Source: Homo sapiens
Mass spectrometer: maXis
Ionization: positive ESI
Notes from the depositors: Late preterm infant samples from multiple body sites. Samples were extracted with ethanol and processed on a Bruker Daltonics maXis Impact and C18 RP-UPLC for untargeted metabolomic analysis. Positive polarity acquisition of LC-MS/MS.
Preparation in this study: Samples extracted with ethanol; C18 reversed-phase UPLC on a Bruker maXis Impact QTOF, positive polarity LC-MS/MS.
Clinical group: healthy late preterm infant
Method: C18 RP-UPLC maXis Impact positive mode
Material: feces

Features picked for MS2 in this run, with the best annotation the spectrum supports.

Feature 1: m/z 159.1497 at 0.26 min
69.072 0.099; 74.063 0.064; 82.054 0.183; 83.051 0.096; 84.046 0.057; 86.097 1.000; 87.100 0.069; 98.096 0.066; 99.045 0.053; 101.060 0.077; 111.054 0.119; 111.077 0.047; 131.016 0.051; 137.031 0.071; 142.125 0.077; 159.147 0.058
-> Ion C8H19N2O+, likely [M+H]+ of C8H18N2O; structure open. (p = 0.97).
Peak assignments: m/z 142.125 C8H16NO+ loss of NH3; m/z 98.096 C6H12N+ loss of C2H7NO; m/z 86.097 C5H12N+ loss of C3H7NO; m/z 84.046 C4H6NO+ loss of C4H13N; m/z 83.051 C5H7O+ loss of C3H12N2
Candidates for C8H18N2O [M+H]+, with the chance of each: C3:0 Cadaverine, CCC(=O)NCCCCCN (6%); CC(=O)CNCCCCCN (in silico) (6%); something else (88%)

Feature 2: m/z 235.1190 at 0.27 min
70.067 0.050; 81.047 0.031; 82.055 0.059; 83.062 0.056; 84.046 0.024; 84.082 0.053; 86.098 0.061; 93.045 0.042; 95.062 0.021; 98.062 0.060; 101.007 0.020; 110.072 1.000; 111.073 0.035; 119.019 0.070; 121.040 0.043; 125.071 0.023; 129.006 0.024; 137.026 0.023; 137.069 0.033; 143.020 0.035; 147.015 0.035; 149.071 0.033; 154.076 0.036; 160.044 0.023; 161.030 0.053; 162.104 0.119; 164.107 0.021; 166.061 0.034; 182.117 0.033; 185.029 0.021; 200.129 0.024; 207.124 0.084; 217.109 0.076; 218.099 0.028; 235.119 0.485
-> Composition C11H15N4O2+; not identified further. Likely class: Carboxylic acids and derivatives. (p = 1.00).
Peak assignments: m/z 235.119 C11H15N4O2+ (precursor); m/z 217.109 C11H13N4O+ loss of H2O; m/z 207.124 C10H15N4O+ loss of CO; m/z 162.104 C9H12N3+ loss of C2H3NO2; m/z 121.040 C6H5N2O+; m/z 110.072 C5H8N3+; m/z 98.062 C5H8NO+; m/z 93.045 C5H5N2+; m/z 86.098 C5H12N+; m/z 84.082 C5H10N+; m/z 83.062 C4H7N2+; m/z 70.067 C4H8N+

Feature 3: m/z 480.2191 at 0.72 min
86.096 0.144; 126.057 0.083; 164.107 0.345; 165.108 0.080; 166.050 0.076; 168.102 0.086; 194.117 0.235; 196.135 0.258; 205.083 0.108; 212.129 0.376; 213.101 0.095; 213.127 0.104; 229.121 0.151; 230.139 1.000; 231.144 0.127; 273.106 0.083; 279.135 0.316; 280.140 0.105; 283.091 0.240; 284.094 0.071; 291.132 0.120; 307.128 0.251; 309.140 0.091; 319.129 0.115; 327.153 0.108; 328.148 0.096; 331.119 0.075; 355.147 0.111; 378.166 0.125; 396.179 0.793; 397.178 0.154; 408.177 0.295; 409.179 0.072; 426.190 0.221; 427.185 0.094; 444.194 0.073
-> Ion C19H34N3O11+, likely [M+H]+ of C19H33N3O11; structure open. (p = 0.90).
Peak assignments: m/z 426.190 C19H28N3O8+ loss of 3 H2O; m/z 408.177 C19H26N3O7+ loss of H8O4; m/z 396.179 C18H26N3O7+ loss of CH8O4; m/z 378.166 C18H24N3O6+; m/z 230.139 C11H20NO4+; m/z 212.129 C11H18NO3+; m/z 205.083 C7H13N2O5+; m/z 196.135 C11H18NO2+; m/z 194.117 C11H16NO2+; m/z 168.102 C9H14NO2+; m/z 166.050 C8H8NO3+; m/z 164.107 C10H14NO+; m/z 126.057 C6H8NO2+; m/z 86.096 C5H12N+

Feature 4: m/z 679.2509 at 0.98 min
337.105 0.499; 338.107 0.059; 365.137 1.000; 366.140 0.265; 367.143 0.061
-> No confident match or formula.

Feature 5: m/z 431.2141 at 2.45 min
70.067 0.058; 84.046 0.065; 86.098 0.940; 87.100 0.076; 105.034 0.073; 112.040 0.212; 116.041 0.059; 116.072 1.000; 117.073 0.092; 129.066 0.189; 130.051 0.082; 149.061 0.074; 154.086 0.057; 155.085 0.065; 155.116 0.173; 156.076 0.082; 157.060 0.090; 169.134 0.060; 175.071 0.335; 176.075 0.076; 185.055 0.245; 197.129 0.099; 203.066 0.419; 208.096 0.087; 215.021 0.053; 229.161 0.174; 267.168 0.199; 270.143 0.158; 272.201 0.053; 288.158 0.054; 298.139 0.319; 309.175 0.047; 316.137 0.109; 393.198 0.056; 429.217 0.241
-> Ion C18H31N4O8+, likely [M+H]+ of C18H30N4O8; structure open. Likely class: Polypeptides. (p = 0.99).
Peak assignments: m/z 393.198 C15H29N4O8+ loss of C3H2; m/z 298.139 C13H20N3O5+; m/z 288.158 C12H22N3O5+; m/z 267.168 C9H23N4O5+; m/z 229.161 C16H21O+; m/z 197.129 C10H17N2O2+; m/z 175.071 C6H11N2O4+; m/z 169.134 C9H17N2O+; m/z 156.076 C6H10N3O2+; m/z 154.086 C8H12NO2+; m/z 149.061 C9H9O2+; m/z 130.051 C5H8NO3+; m/z 129.066 C5H9N2O2+; m/z 116.072 C5H10NO2+; m/z 112.040 C5H6NO2+; m/z 105.034 C7H5O+; m/z 86.098 C5H12N+; m/z 84.046 C4H6NO+; m/z 70.067 C4H8N+
Candidates for C18H30N4O8 [M+H]+, with the chance of each: CC(C)CC(NC(=O)C(CO)NC(=O)C(N)CC(=O)O)C(=O)N1CCCC1C(=O)O (in silico) (6%); CCC(C)C(NC(=O)C(CO)NC(=O)C(N)CC(=O)O)C(=O)N1CCCC1C(=O)O (in silico) (4%); something else (90%)

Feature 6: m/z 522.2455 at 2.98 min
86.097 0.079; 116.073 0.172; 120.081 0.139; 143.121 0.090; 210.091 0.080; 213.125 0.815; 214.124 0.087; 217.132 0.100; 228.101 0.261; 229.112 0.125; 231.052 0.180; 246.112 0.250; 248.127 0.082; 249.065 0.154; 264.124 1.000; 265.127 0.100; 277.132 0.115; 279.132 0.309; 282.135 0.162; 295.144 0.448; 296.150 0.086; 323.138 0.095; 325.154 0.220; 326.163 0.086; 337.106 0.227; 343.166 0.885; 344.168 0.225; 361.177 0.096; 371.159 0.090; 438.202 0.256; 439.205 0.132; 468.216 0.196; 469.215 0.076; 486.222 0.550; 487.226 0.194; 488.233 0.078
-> Ion C25H36N3O9+, likely [M+H]+ of C25H35N3O9; structure open. Likely class: Carboxylic acids and derivatives. (p = 0.90).
Peak assignments: m/z 486.222 C25H32N3O7+ loss of 2 H2O; m/z 468.216 C25H30N3O6+ loss of 3 H2O; m/z 361.177 C19H25N2O5+; m/z 343.166 C19H23N2O4+; m/z 337.106 C15H17N2O7+; m/z 326.163 C16H24NO6+; m/z 295.144 C18H19N2O2+; m/z 282.135 C14H20NO5+; m/z 277.132 C12H21O7+; m/z 264.124 C14H18NO4+; m/z 231.052 C9H11O7+; m/z 214.124 C14H16NO+; m/z 213.125 C10H17N2O3+; m/z 120.081 C8H10N+; m/z 116.073 C5H10NO2+; m/z 86.097 C5H12N+
Candidates for C25H35N3O9 [M+H]+, with the chance of each: O=C(CNC(Cc1ccccc1)C(=O)N1CCCC1C(=O)N1CCCC1C(=O)O)C(O)C(O)C(O)CO (in silico) (14%); O=C(O)C1CCCN1C(=O)C1CCCN1C(=O)C(Cc1ccccc1)NCC1(O)OC(CO)C(O)C1O (in silico) (4%); something else (82%)

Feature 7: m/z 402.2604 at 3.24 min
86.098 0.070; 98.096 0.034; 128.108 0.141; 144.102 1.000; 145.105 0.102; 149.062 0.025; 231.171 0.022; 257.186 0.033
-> Ion C19H36N3O6+, likely [M+H]+ of C19H35N3O6; structure open. (p = 0.95).
Peak assignments: m/z 144.102 C7H14NO2+; m/z 128.108 C7H14NO+; m/z 86.098 C5H12N+

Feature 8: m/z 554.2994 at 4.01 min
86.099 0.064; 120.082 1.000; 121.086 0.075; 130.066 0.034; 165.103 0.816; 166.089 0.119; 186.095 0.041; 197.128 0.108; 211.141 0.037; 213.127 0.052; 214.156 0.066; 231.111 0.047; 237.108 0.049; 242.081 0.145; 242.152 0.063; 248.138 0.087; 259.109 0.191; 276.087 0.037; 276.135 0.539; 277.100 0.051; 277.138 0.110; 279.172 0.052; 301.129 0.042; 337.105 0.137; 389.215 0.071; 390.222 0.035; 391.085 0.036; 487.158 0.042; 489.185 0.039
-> Ion C29H40N5O6+, likely [M+H]+ of C29H39N5O6; structure open. Likely class: Polypeptides. (p = 0.97).
Peak assignments: m/z 389.215 C26H29O3+; m/z 301.129 C15H17N4O3+; m/z 279.172 C15H23N2O3+; m/z 276.135 C14H18N3O3+; m/z 259.109 C14H15N2O3+; m/z 242.152 C11H20N3O3+; m/z 231.111 C8H15N4O4+; m/z 214.156 C10H20N3O2+; m/z 186.095 C12H12NO+; m/z 166.089 C9H12NO2+; m/z 165.103 C9H13N2O+; m/z 120.082 C8H10N+; m/z 86.099 C5H12N+
Candidates for C29H39N5O6 [M+H]+, with the chance of each: CC(C)CC(NC(=O)C(CCC(N)=O)NC(=O)C(N)Cc1ccccc1)C(=O)NC(Cc1ccccc1)C(=O)O (in silico) (11%); CCC(C)C(NC(=O)C(CCC(N)=O)NC(=O)C(N)Cc1ccccc1)C(=O)NC(Cc1ccccc1)C(=O)O (in silico) (6%); something else (83%)

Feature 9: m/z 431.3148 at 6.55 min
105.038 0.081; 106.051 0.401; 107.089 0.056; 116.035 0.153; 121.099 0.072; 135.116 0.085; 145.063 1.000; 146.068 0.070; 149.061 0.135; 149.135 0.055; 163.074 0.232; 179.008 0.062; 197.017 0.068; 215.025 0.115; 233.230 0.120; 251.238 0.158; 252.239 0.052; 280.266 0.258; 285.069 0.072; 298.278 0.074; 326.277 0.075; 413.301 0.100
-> Ion C22H43N2O6+, likely [M+H]+ of C22H42N2O6; structure open. Likely class: Carboxylic acids and derivatives. (p = 0.96).
Peak assignments: m/z 413.301 C22H41N2O5+ loss of H2O; m/z 298.278 C18H36NO2+; m/z 280.266 C18H34NO+; m/z 251.238 C17H31O+; m/z 233.230 C17H29+; m/z 163.074 C5H11N2O4+; m/z 149.135 C11H17+; m/z 149.061 C9H9O2+; m/z 145.063 C5H9N2O3+; m/z 135.116 C10H15+; m/z 121.099 C4H13N2O2+; m/z 116.035 C4H6NO3+; m/z 106.051 C3H8NO3+
Candidates for C22H42N2O6 [M+H]+, with the chance of each: N-3-hydroxy-13-methyl-hexadecanoyl glycyl-serine, CC(C)CCCCCCCCCCCC(O)CC(=O)NCC(=O)NC(CO)C(=O)O (30%); CCCC(C)CCCCCCCCCC(O)CC(=O)NCC(=O)NC(CO)C(=O)O (6%); something else (64%)
